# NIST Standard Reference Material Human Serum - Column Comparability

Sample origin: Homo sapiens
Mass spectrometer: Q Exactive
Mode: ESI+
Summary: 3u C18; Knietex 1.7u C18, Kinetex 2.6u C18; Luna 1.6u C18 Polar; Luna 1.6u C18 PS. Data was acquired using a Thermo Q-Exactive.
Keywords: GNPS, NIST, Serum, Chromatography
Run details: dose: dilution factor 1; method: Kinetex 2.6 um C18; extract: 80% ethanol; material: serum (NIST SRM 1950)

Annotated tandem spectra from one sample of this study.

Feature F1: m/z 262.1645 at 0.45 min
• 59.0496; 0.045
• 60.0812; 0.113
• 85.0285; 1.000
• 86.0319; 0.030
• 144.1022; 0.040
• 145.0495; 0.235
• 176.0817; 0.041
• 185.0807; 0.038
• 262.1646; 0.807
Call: Lipid: CAR 5:0;O (C12H23NO5, [M+H]+).

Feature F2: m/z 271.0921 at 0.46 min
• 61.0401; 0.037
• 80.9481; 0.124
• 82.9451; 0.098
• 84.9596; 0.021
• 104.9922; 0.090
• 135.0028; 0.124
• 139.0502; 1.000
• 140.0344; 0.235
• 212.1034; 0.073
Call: Ion C11H15N2O6+, likely [M+H]+ of C11H14N2O6; structure open. Estimated probability 0.91.
Possible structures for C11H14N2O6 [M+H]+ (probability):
  1 Beta-ribofuranosylpyridin-4-one 3-carboxamide, NC(=O)c1cn(C2OC(CO)C(O)C2O)ccc1=O: 0.09
  NC(=O)c1cccn(C2OC(CO)C(O)C2O)c1=O: 0.07
  none of these: 0.84

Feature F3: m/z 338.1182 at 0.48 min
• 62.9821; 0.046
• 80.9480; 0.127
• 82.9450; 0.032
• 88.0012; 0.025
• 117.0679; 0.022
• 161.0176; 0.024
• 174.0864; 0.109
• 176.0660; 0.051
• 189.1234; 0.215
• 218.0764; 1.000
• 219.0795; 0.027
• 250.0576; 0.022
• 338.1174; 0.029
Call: Unknown.

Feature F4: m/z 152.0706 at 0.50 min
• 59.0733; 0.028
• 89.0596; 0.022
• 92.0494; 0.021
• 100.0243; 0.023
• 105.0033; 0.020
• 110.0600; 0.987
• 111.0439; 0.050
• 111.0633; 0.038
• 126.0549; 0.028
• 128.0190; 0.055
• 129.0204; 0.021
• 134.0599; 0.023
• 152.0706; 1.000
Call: Composition C8H10NO2+; not identified further. Class: Phenols. Estimated probability 1.00.

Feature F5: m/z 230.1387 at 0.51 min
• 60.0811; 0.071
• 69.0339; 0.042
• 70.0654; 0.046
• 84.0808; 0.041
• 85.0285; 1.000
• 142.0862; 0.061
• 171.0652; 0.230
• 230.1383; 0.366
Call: [M+H]+ of CAR 4:1, C11H19NO4 (rule-based lipid annotation).

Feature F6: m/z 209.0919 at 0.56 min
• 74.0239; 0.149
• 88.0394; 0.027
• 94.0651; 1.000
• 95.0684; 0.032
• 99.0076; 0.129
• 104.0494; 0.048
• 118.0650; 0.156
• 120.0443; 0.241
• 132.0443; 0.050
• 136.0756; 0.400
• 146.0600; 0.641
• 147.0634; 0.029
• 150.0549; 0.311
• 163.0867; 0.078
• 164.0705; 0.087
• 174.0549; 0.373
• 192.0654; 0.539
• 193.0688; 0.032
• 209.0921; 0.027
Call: Kynurenine, C10H12N2O3, [M+H]+, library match (level 2). SMILES Nc1ccccc1C(=O)CC(N)C(=O)O

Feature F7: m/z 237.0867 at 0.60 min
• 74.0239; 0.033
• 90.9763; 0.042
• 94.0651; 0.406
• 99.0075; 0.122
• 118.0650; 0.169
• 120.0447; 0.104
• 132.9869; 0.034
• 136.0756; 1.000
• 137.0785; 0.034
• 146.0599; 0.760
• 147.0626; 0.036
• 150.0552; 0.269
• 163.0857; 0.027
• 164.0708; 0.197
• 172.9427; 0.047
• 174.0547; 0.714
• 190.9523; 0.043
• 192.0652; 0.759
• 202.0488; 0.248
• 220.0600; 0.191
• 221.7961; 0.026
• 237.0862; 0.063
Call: Level 2: Formylkynurenine | C11H12N2O4 | [M+H]+ | NC(CC(=O)c1ccccc1NC=O)C(=O)O

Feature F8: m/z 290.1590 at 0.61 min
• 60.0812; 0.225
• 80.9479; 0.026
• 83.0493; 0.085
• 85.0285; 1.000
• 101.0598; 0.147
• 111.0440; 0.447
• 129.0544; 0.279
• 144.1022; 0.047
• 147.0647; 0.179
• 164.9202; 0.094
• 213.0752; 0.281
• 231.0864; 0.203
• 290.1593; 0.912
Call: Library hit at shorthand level: CAR 6:1;O2 | C13H23NO6 | [M+H]+. Belongs to acylcarnitine.

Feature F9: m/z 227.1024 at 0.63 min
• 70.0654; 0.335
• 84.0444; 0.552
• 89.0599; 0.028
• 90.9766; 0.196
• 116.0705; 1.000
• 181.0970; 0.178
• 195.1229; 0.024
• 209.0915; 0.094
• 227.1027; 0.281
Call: PyroGlu-Pro, C10H14N2O4, [M+H]+, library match (level 2). SMILES O=C1CCC(C(=O)N2CCCC2C(=O)O)N1 No standard was run, so an isomer is possible.

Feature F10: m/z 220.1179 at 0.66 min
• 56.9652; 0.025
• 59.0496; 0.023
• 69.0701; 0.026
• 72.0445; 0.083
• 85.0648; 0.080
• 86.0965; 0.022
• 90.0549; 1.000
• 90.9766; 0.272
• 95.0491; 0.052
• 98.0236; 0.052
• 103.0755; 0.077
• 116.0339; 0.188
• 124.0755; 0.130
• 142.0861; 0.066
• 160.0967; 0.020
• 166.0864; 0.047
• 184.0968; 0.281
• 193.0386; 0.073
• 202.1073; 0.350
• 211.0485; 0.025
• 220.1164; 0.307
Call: [M+H]+, C9H17NO5, N(CCC(=O)O)C(=O)C(O)C(C)(C)CO, pantothenic acid [level 2] No standard was run, so an isomer is possible. Compound class: Organic oxygen compounds / Organooxygen compounds.

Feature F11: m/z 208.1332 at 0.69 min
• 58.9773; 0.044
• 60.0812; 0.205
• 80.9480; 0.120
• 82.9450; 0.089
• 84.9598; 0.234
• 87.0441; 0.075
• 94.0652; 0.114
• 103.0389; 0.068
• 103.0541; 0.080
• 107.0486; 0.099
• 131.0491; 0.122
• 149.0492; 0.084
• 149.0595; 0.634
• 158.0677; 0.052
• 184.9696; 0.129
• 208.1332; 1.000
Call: Composition C12H18NO2+; not identified further. Estimated probability 0.98.

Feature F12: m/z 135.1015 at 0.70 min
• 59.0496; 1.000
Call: Ion C6H15O3+, likely [M+H]+ of C6H14O3; structure open. Class: Organooxygen compounds. Estimated probability 0.96.
Possible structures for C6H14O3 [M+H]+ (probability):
  Diglyme, COCCOCCOC: 0.30
  1,1'-oxydi-2-propanol, CC(O)COCC(C)O: 0.03
  none of these: 0.67

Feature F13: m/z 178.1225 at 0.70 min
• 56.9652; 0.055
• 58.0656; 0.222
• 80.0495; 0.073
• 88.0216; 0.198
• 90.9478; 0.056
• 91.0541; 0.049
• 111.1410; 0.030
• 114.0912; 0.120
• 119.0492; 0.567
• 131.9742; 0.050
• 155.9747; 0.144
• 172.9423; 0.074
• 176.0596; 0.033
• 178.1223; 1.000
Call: Composition C11H16NO+; not identified further. Estimated probability 1.00.
Possible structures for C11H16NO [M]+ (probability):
  trimethyl(phenacyl)azanium, C[N+](C)(C)CC(=O)c1ccccc1: 0.25
  (2-formylphenyl)methyl-trimethylazanium, C[N+](C)(C)Cc1ccccc1C=O: 0.11
  trimethyl-(4-methylbenzoyl)azanium, Cc1ccc(C(=O)[N+](C)(C)C)cc1: 0.05
  none of these: 0.59

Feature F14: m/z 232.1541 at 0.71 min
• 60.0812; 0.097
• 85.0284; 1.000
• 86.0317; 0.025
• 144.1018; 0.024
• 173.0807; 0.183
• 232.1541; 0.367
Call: Fragments are those of a acylcarnitine. Mass fits CAR 4:0, C11H21NO4, as [M+H]+. Branching and the place of the chain on the backbone are not determined.

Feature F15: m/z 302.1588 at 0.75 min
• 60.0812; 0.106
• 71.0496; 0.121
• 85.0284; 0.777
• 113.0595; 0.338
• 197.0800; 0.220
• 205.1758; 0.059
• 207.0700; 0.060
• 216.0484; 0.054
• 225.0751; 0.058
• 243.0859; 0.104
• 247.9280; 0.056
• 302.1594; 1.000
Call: [M+H]+ of CAR 7:2;O2, C14H23NO6 (rule-based lipid annotation).

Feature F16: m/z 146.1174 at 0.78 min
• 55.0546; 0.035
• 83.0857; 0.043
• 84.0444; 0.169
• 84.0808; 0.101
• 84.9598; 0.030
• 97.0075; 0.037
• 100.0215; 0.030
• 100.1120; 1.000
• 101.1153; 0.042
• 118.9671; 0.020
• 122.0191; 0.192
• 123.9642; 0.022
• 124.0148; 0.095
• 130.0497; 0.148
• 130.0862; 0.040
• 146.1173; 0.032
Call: Composition C7H16NO2+; not identified further. Class: Carboxylic acids and derivatives. Estimated probability 1.00.

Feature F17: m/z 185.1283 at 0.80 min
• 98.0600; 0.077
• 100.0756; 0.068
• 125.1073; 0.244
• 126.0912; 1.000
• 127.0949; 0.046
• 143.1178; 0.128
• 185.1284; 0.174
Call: Composition C9H17N2O2+; not identified further. Estimated probability 1.00.

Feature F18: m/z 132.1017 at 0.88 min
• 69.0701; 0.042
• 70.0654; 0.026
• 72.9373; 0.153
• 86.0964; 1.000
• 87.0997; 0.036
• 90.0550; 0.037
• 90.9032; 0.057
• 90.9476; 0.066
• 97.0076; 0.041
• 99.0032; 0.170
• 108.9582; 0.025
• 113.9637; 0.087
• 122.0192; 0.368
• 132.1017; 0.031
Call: Ion C6H14NO2+, likely [M+H]+ of C6H13NO2; structure open. Estimated probability 0.97.
Possible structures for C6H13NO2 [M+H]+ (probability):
  Leucine, CC(C)CC(N)C(=O)O: 0.30
  Isoleucine, CCC(C)C(N)C(=O)O: 0.13
  Norleucine, CCCCC(N)C(=O)O: 0.03
  none of these: 0.54

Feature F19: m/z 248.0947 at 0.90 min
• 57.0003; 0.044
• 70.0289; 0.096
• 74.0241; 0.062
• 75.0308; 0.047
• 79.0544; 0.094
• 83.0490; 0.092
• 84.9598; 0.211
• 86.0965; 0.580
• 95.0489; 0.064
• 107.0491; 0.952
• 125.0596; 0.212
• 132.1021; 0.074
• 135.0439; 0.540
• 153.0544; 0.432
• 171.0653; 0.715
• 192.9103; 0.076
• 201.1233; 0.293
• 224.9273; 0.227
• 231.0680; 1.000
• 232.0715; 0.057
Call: Composition C10H18NO4S+; not identified further. Estimated probability 0.97.

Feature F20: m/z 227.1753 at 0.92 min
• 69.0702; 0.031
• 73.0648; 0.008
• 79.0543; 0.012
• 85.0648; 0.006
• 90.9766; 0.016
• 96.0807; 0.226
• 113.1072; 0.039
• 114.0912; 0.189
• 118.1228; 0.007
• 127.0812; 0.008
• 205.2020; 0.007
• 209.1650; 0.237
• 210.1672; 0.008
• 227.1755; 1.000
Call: Composition C12H23N2O2+; not identified further. Estimated probability 0.99.

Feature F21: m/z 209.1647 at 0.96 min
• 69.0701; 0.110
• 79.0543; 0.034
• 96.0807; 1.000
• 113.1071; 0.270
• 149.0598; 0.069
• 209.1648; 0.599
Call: Composition C12H21N2O+; not identified further. Estimated probability 0.99.
Possible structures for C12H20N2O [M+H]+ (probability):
  1-(3,4,5,6-tetrahydro-2H-azepin-7-yl)azepan-2-one, O=C1CCCCCN1C1=NCCCCC1: 0.12
  none of these: 0.88

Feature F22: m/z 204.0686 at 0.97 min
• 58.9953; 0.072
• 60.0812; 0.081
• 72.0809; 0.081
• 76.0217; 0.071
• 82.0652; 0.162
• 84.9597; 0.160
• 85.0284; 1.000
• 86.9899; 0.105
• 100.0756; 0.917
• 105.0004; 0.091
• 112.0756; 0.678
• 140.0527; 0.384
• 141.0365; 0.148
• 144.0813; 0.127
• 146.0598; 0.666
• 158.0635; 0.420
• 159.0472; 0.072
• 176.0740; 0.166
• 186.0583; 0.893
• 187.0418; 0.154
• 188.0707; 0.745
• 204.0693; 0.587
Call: Composition C8H14NO3S+; not identified further. Class: Carboxylic acids and derivatives. Estimated probability 0.96.

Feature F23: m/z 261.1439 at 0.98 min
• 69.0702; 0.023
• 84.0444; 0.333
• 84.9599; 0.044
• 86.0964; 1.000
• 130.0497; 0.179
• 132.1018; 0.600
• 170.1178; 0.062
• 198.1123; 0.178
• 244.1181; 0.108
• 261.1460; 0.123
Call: Putatively gamma-Glutamylleucine (C11H20N2O5, [M+H]+): CC(C)CC(NC(=O)CCC(N)C(=O)O)C(=O)O Stereochemistry is not determined.

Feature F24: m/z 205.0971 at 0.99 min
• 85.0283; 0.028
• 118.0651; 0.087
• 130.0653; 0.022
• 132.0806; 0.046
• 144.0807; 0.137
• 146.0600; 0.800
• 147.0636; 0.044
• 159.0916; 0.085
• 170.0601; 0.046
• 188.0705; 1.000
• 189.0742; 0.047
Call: Tryptophan, C11H12N2O2, [M+H]+, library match (level 2). SMILES NC(Cc1c[nH]c2ccccc12)C(=O)O Ambiguous: O=C(O)CNCc1c[nH]c2ccccc12 fits too.

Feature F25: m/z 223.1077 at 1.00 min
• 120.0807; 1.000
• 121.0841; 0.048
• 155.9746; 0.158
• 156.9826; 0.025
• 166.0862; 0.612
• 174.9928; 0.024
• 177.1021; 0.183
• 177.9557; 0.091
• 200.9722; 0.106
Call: [M+H]+ of Glycyl-L-phenylalanine (C11H14N2O3); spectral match. c1cccc(CC(NC(=O)CN)C(=O)O)c1 Regioisomers cannot be ruled out by MS2.
